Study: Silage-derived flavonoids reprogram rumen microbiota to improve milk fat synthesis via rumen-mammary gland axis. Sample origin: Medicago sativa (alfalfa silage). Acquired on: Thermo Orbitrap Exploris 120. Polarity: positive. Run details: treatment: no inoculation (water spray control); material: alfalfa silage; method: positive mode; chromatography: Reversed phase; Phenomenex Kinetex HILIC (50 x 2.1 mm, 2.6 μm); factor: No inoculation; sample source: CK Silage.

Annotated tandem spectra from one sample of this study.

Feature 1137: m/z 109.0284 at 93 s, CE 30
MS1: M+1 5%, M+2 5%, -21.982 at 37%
81.0335|1.000 [C5H5O+ (loss of CO)]
109.0285|0.118 [C6H5O2+ precursor]
53.0387|0.117 [C4H5+ (loss of C2O2)]
Annotation?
Ion formula C6H5O2+; adduct and structure open. (p = 1.00).
Structure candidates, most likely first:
1,4-benzoquinone, O=C1C=CC(=O)C=C1 as [M+H]+: 27%
5-Hydroxymethyl-2-furancarboxaldehyde, O=Cc1ccc(CO)o1 as [M+H-H2O]+: 10%
1,2-Benzoquinone, O=C1C=CC=CC1=O as [M+H]+: 6%
other: 57%

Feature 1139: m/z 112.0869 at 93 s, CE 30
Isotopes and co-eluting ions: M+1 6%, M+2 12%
112.0868|1.000 [C5H10N3+ precursor]
95.0603|0.764 [C5H7N2+ (loss of NH3)]
70.9579|0.085
83.0604|0.062 [C4H7N2+ (loss of CH3N)]
What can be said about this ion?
[M+H]+ of C5H9N3: Histamine, NCCc1c[nH]cn1. Class: Organonitrogen compounds. (p = 0.94).
Structure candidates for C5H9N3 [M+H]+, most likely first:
Histamine, NCCc1c[nH]cn1: 94%
other: 6%

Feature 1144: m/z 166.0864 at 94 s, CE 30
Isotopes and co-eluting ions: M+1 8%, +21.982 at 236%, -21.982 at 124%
120.0808|1.000 [C8H10N+ (loss of CH2O2)]
166.0850|0.305 [C9H12NO2+ precursor]
Annotation?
C9H11NO2, seen as [M+H]+. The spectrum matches Phenylalanine, NC(Cc1ccccc1)C(=O)O (MSI level 2).

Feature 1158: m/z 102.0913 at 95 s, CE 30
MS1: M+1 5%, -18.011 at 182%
102.0914|1.000 [C5H12NO+ precursor]
84.0808|0.455 [C5H10N+ (loss of H2O)]
60.0444|0.275 [C2H6NO+ (loss of C3H6)]
86.0965|0.268
58.0652|0.181 [C3H8N+ (loss of C2H4O)]
85.0648|0.092 [C5H9O+ (loss of NH3)]
57.0699|0.086 [C4H9+ (loss of CH3NO)]
56.0496|0.047 [C3H6N+ (loss of C2H6O)]
85.0285|0.037
43.0179|0.023 [C2H3O+ (loss of C3H9N)]
55.0543|0.020 [C4H7+ (loss of CH5NO)]
84.0444|0.019
What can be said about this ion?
Ion formula C5H12NO+; adduct and structure open. (p = 0.98)

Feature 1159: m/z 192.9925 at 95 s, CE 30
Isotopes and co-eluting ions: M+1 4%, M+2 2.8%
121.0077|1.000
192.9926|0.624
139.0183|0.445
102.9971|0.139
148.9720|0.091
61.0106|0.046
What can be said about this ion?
Unknown.

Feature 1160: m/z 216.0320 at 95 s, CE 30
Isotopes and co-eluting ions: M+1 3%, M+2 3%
98.9754|1.000 [H3O4S+ (loss of C8H7N)]
144.0236|0.463
132.9585|0.418 [C3HO4S+ (loss of C5H9N)]
116.0707|0.386 [C5H10NO2+ (loss of C3O2S)]
155.9745|0.378
116.9862|0.323
121.0079|0.253
72.0809|0.209
162.0344|0.167
70.0652|0.124 [C4H8N+ (loss of C4H2O4S)]
150.9684|0.120
55.0544|0.113 [C4H7+ (loss of C4H3NO4S)]
84.0808|0.096 [C5H10N+ (loss of C3O4S)]
139.0185|0.082
198.1128|0.080
56.9650|0.079
173.9844|0.079
83.0858|0.072
126.0918|0.070
111.9846|0.069 [C4H2NOS+ (loss of C4H8O3)]
121.0647|0.066 [C8H9O+ (loss of HNO3S)]
156.9784|0.058
155.0381|0.057
83.0492|0.054 [C5H7O+ (loss of C3H3NO3S)]
192.9946|0.052
115.9645|0.052
86.0969|0.042
102.9970|0.041
Which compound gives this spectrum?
Ion C8H10NO4S+; neutral C8H9NO4S, RDBE 5; structure open.

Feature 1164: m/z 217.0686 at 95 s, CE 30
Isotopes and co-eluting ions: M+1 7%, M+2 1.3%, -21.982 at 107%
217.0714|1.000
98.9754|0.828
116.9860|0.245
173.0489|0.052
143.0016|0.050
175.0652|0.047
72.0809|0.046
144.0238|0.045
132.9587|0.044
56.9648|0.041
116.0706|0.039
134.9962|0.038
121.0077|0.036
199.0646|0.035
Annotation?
Unknown.

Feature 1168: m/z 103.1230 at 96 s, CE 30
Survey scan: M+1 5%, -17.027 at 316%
86.0965|1.000 [C5H12N+ (loss of NH3)]
87.0441|0.221
84.0808|0.148
60.0444|0.125
58.0652|0.116 [C3H8N+ (loss of C2H7N)]
86.0602|0.084
103.1230|0.080 [C5H15N2+ precursor]
Annotation?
[M+H]+ of C5H14N2: Cadaverine, NCCCCCN. Class: Organonitrogen compounds. (p = 0.91).
Structure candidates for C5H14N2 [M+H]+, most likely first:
Cadaverine, NCCCCCN: 91%
other: 9%
